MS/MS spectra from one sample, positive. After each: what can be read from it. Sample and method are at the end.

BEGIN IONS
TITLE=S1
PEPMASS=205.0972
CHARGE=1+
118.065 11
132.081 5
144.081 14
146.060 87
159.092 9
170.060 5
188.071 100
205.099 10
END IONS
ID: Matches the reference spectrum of Tryptophan. Formula C11H12N2O2, ion [M+H]+, structure NC(Cc1c[nH]c2ccccc12)C(=O)O. Ambiguous: O=C(O)CNCc1c[nH]c2ccccc12 fits too. RT 2.8 min.
Peak formulas, by exact mass: m/z 118.065 C8H8N+ (loss of C3H5NO2); m/z 132.081 C9H10N+ (loss of C2H3NO2); m/z 144.081 C10H10N+ (loss of CH3NO2); m/z 146.060 C9H8NO+ (loss of C2H5NO); m/z 159.092 C10H11N2+ (loss of CH2O2); m/z 170.060 C11H8NO+ (loss of H2O + NH3); m/z 188.071 C11H10NO2+ (loss of NH3); m/z 205.099 C11H13N2O2+ (precursor)

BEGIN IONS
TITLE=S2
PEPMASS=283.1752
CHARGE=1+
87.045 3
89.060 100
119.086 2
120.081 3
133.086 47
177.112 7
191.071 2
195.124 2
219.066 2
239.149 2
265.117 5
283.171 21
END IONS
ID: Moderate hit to Hexaethylene glycol, OCCOCCOCCOCCOCCOCCO; C12H26O7 as [M+H]+. The formula is firmer than the structure. RT 2.8 min.
Peak formulas, by exact mass: m/z 87.045 C4H7O2+; m/z 89.060 C4H9O2+; m/z 133.086 C6H13O3+; m/z 177.112 C8H17O4+; m/z 195.124 C8H19O5+ (loss of C4H8O2); m/z 239.149 C10H23O6+ (loss of C2H4O)

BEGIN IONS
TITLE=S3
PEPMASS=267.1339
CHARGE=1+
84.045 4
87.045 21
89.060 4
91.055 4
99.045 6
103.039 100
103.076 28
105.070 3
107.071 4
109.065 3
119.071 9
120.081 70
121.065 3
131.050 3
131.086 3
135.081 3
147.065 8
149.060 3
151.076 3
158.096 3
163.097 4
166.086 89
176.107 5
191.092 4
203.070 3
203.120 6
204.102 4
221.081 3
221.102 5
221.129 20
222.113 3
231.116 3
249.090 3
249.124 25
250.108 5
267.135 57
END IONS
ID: C13H19N2O4+; most likely C13H18N2O4 as [M+H]+. No structure assigned. Likely class: Carboxylic acids and derivatives. RT 2.6 min.
Peak formulas, by exact mass: m/z 84.045 C4H6NO+; m/z 87.045 C4H7O2+; m/z 89.060 C4H9O2+; m/z 91.055 C7H7+; m/z 99.045 C5H7O2+; m/z 103.039 C4H7O3+; m/z 103.076 C5H11O2+; m/z 107.071 C4H11O3+; m/z 119.071 C5H11O3+; m/z 120.081 C8H10N+; m/z 147.065 C6H11O4+; m/z 166.086 C9H12NO2+; m/z 176.107 C11H14NO+ (loss of C2H5NO3); m/z 204.102 C12H14NO2+ (loss of CH5NO2); m/z 221.129 C12H17N2O2+ (loss of CH2O2); m/z 249.124 C13H17N2O3+ (loss of H2O); m/z 250.108 C13H16NO4+ (loss of NH3); m/z 267.135 C13H19N2O4+ (precursor)

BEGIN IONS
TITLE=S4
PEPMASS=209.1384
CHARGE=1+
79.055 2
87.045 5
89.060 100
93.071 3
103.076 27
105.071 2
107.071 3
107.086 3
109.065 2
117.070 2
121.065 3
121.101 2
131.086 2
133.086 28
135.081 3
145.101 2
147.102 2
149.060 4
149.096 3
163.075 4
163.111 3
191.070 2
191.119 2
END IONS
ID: C9H21O5+; most likely C9H20O5 as [M+H]+. No structure assigned. Likely class: Organooxygen compounds. RT 2.7 min.
Peak formulas, by exact mass: m/z 87.045 C4H7O2+; m/z 89.060 C4H9O2+; m/z 103.076 C5H11O2+; m/z 133.086 C6H13O3+ (loss of C3H8O2)

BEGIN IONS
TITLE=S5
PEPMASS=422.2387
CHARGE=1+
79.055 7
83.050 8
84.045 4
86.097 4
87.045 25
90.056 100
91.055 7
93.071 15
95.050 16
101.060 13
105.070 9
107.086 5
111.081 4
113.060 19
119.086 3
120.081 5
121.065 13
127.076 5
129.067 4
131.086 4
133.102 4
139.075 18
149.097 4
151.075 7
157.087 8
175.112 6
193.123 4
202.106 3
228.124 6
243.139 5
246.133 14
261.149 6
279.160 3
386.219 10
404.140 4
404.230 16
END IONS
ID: Tentative composition C19H36NO9+. RT 2.9 min.
Peak formulas, by exact mass: m/z 79.055 C6H7+; m/z 83.050 C5H7O+; m/z 84.045 C4H6NO+; m/z 87.045 C4H7O2+; m/z 90.056 C3H8NO2+; m/z 91.055 C7H7+; m/z 93.071 C7H9+; m/z 95.050 C6H7O+; m/z 101.060 C5H9O2+; m/z 105.070 C8H9+; m/z 107.086 C8H11+; m/z 113.060 C6H9O2+; m/z 120.081 C8H10N+; m/z 121.065 C8H9O+; m/z 127.076 C7H11O2+; m/z 133.102 C10H13+; m/z 139.075 C8H11O2+; m/z 149.097 C10H13O+; m/z 151.075 C9H11O2+; m/z 157.087 C8H13O3+; m/z 175.112 C12H15O+; m/z 228.124 C11H18NO4+; m/z 243.139 C16H19O2+; m/z 246.133 C11H20NO5+; m/z 261.149 C16H21O3+; m/z 386.219 C19H32NO7+ (loss of 2 H2O)

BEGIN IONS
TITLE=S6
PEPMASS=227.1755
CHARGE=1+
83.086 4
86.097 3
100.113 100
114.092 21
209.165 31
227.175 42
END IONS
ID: Ion formula C12H23N2O2+; adduct and structure open. RT 2.8 min.
Peak formulas, by exact mass: m/z 83.086 C6H11+; m/z 100.113 C6H14N+; m/z 114.092 C6H12NO+; m/z 209.165 C12H21N2O+ (loss of H2O); m/z 227.175 C12H23N2O2+ (precursor)

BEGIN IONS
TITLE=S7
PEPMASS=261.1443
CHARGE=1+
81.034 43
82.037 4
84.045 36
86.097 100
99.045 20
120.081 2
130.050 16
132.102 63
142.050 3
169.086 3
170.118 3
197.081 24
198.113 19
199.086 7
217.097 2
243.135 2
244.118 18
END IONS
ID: Level 3: C11H20N2O5 | [M+H]+ | gamma-Glutamylleucine or isomer | O=C(O)C(CC(C)C)NC(=O)CCC(N)C(=O)O. RT 2.6 min.
Peak formulas, by exact mass: m/z 84.045 C4H6NO+; m/z 86.097 C5H12N+; m/z 130.050 C5H8NO3+; m/z 132.102 C6H14NO2+; m/z 142.050 C6H8NO3+; m/z 169.086 C9H13O3+ (loss of C2H8N2O2); m/z 170.118 C9H16NO2+ (loss of C2H5NO3); m/z 198.113 C10H16NO3+ (loss of CH5NO2); m/z 243.135 C11H19N2O4+ (loss of H2O); m/z 244.118 C11H18NO5+ (loss of NH3)

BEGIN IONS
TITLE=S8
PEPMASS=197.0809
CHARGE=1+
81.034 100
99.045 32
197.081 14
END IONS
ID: Ion formula C10H13O4+; adduct and structure open. RT 2.9 min.
Peak formulas, by exact mass: m/z 81.034 C5H5O+; m/z 99.045 C5H7O2+ (loss of C5H6O2); m/z 197.081 C10H13O4+ (precursor)

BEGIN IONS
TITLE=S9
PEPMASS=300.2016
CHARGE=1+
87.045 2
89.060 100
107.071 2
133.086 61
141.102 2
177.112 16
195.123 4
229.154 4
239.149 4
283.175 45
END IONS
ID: Hexaethylene glycol, OCCOCCOCCOCCOCCOCCO; C12H26O7, [M+NH4]+. No standard was run. Likely class: Organooxygen compounds. RT 2.9 min.
Structure candidates for C12H26O7 [M+NH4]+, most likely first: Hexaethylene glycol, OCCOCCOCCOCCOCCOCCO: 0.95; not listed: 0.05
Peak formulas, by exact mass: m/z 89.060 C4H9O2+ (*CCOCCO); m/z 133.086 C6H13O3+ (*CCOCCOCCO); m/z 283.175 C12H27O7+ (loss of NH3)

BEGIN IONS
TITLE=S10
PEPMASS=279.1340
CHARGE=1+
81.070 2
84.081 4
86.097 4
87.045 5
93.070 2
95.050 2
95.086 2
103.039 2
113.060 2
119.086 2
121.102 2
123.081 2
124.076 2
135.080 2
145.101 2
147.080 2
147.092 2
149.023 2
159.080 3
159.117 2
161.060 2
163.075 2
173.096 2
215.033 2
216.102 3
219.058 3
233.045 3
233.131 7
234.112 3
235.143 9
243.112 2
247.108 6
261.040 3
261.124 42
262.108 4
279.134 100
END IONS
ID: Tentative composition C14H19N2O4+. RT 2.8 min.
Peak formulas, by exact mass: m/z 81.070 C6H9+; m/z 84.081 C5H10N+; m/z 86.097 C5H12N+; m/z 87.045 C4H7O2+; m/z 93.070 C7H9+; m/z 95.050 C6H7O+; m/z 95.086 C7H11+; m/z 103.039 C4H7O3+; m/z 113.060 C6H9O2+; m/z 119.086 C9H11+; m/z 121.102 C9H13+; m/z 123.081 C8H11O+; m/z 124.076 C7H10NO+; m/z 135.080 C9H11O+; m/z 145.101 C11H13+; m/z 147.080 C10H11O+; m/z 147.092 C9H11N2+; m/z 149.023 C8H5O3+; m/z 159.080 C11H11O+; m/z 159.117 C12H15+; m/z 161.060 C10H9O2+; m/z 163.075 C10H11O2+; m/z 173.096 C12H13O+; m/z 216.102 C13H14NO2+ (loss of CH5NO2); m/z 234.112 C13H16NO3+ (loss of CH3NO); m/z 247.108 C13H15N2O3+ (loss of CH4O); m/z 261.124 C14H17N2O3+ (loss of H2O); m/z 262.108 C14H16NO4+ (loss of NH3); m/z 279.134 C14H19N2O4+ (precursor)

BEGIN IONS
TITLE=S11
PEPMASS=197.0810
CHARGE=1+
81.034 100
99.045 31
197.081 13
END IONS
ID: Ion formula C10H13O4+; adduct and structure open. RT 2.8 min.
Peak formulas, by exact mass: m/z 81.034 C5H5O+; m/z 99.045 C5H7O2+ (loss of C5H6O2); m/z 197.081 C10H13O4+ (precursor)

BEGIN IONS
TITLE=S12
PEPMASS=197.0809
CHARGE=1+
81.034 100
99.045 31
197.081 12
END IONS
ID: Ion formula C10H13O4+; adduct and structure open. RT 2.6 min.
Peak formulas, by exact mass: m/z 81.034 C5H5O+; m/z 99.045 C5H7O2+ (loss of C5H6O2); m/z 197.081 C10H13O4+ (precursor)

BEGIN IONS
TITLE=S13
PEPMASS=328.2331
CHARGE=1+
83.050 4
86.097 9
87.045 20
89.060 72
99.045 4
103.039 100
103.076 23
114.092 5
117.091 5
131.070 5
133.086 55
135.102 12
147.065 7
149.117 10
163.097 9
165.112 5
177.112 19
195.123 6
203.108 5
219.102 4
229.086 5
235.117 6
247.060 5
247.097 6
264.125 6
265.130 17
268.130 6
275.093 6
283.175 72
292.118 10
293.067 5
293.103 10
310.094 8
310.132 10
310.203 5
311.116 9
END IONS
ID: C14H34NO7+; most likely C14H30O7 as [M+NH4]+. No structure assigned. RT 2.8 min.
Peak formulas, by exact mass: m/z 83.050 C5H7O+; m/z 87.045 C4H7O2+; m/z 89.060 C4H9O2+; m/z 99.045 C5H7O2+; m/z 103.039 C4H7O3+; m/z 103.076 C5H11O2+; m/z 117.091 C6H13O2+; m/z 131.070 C6H11O3+; m/z 133.086 C6H13O3+; m/z 135.102 C6H15O3+; m/z 147.065 C6H11O4+; m/z 149.117 C7H17O3+; m/z 163.097 C7H15O4+; m/z 165.112 C7H17O4+; m/z 177.112 C8H17O4+; m/z 195.123 C8H19O5+; m/z 283.175 C12H27O7+ (loss of C2H7N)

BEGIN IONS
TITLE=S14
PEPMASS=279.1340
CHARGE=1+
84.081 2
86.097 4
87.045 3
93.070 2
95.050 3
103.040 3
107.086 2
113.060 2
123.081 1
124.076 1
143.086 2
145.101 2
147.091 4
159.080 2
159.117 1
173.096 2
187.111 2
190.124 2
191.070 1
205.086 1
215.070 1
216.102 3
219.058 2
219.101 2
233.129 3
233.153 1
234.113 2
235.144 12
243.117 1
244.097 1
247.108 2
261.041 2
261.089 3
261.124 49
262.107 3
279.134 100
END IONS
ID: Tentative composition C14H19N2O4+. RT 2.9 min.
Peak formulas, by exact mass: m/z 84.081 C5H10N+; m/z 86.097 C5H12N+; m/z 87.045 C4H7O2+; m/z 95.050 C6H7O+; m/z 103.040 C4H7O3+; m/z 107.086 C8H11+; m/z 145.101 C11H13+; m/z 147.091 C9H11N2+; m/z 216.102 C13H14NO2+ (loss of CH5NO2); m/z 233.129 C13H17N2O2+ (loss of CH2O2); m/z 235.144 C13H19N2O2+ (loss of CO2); m/z 261.124 C14H17N2O3+ (loss of H2O); m/z 262.107 C14H16NO4+ (loss of NH3); m/z 279.134 C14H19N2O4+ (precursor)

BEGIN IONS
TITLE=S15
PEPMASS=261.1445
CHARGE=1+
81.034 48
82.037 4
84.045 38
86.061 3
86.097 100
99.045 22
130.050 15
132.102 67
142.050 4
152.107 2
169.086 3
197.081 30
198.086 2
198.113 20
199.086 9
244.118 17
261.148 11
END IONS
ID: Tentative: gamma-Glutamylleucine (C11H20N2O5, [M+H]+), CC(C)CC(NC(=O)CCC(N)C(=O)O)C(=O)O, or a close isomer. RT 2.7 min.
Peak formulas, by exact mass: m/z 84.045 C4H6NO+; m/z 86.061 C4H8NO+; m/z 86.097 C5H12N+; m/z 130.050 C5H8NO3+; m/z 132.102 C6H14NO2+; m/z 142.050 C6H8NO3+; m/z 152.107 C9H14NO+; m/z 169.086 C9H13O3+ (loss of C2H8N2O2); m/z 198.113 C10H16NO3+ (loss of CH5NO2); m/z 244.118 C11H18NO5+ (loss of NH3); m/z 261.148 C11H21N2O5+ (precursor)

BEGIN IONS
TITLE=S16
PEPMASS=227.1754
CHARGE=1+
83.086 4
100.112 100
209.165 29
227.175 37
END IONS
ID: Ion formula C12H23N2O2+; adduct and structure open. RT 2.9 min.
Peak formulas, by exact mass: m/z 83.086 C6H11+; m/z 100.112 C6H14N+; m/z 209.165 C12H21N2O+ (loss of H2O); m/z 227.175 C12H23N2O2+ (precursor)

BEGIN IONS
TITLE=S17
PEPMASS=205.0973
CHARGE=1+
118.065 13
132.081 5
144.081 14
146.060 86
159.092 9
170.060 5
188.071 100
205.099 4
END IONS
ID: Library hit: Tryptophan; C11H12N2O2; [M+H]+; NC(Cc1c[nH]c2ccccc12)C(=O)O. The spectrum does not separate it from O=C(O)CNCc1c[nH]c2ccccc12. RT 2.7 min.
Peak formulas, by exact mass: m/z 118.065 C8H8N+ (loss of C3H5NO2); m/z 132.081 C9H10N+ (loss of C2H3NO2); m/z 144.081 C10H10N+ (loss of CH3NO2); m/z 146.060 C9H8NO+ (loss of C2H5NO); m/z 159.092 C10H11N2+ (loss of CH2O2); m/z 170.060 C11H8NO+ (loss of H2O + NH3); m/z 188.071 C11H10NO2+ (loss of NH3); m/z 205.099 C11H13N2O2+ (precursor)

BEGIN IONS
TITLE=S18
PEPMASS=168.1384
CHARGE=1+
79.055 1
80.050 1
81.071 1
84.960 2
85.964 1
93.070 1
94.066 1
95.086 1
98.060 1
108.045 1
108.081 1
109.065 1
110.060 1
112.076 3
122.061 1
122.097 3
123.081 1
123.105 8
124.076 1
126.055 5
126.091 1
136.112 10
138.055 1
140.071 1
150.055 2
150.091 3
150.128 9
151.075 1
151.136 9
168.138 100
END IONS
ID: Ion formula C10H18NO+; adduct and structure open. RT 2.7 min.
Peak formulas, by exact mass: m/z 79.055 C6H7+ (loss of C4H11NO); m/z 80.050 C5H6N+ (loss of C5H12O); m/z 81.071 C6H9+ (loss of C4H9NO); m/z 93.070 C7H9+ (loss of C3H9NO); m/z 94.066 C6H8N+ (loss of C4H10O); m/z 95.086 C7H11+ (loss of C3H7NO); m/z 98.060 C5H8NO+ (loss of C5H10); m/z 108.081 C7H10N+ (loss of C3H8O); m/z 109.065 C7H9O+ (loss of C3H9N); m/z 110.060 C6H8NO+ (loss of C4H10); m/z 112.076 C6H10NO+ (loss of C4H8); m/z 122.097 C8H12N+ (loss of C2H6O); m/z 123.081 C8H11O+ (loss of C2H7N); m/z 124.076 C7H10NO+ (loss of C3H8); m/z 126.091 C7H12NO+ (loss of C3H6); m/z 136.112 C9H14N+ (loss of CH4O); m/z 150.128 C10H16N+ (loss of H2O); m/z 168.138 C10H18NO+ (precursor)

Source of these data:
Source given for the study: environmental samples
Mass spectrometer: Q Exactive
Preparation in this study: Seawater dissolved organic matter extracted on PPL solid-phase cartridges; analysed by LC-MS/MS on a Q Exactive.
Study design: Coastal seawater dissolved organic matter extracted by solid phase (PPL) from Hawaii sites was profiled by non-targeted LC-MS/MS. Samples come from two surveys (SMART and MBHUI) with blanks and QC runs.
Setting: coastal survey (SMART)
Material: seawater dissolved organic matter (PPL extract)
Extract: PPL solid phase extraction
Study: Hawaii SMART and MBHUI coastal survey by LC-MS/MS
Keywords: DOM, Hawaii, Non-targeted LC-MS/MS
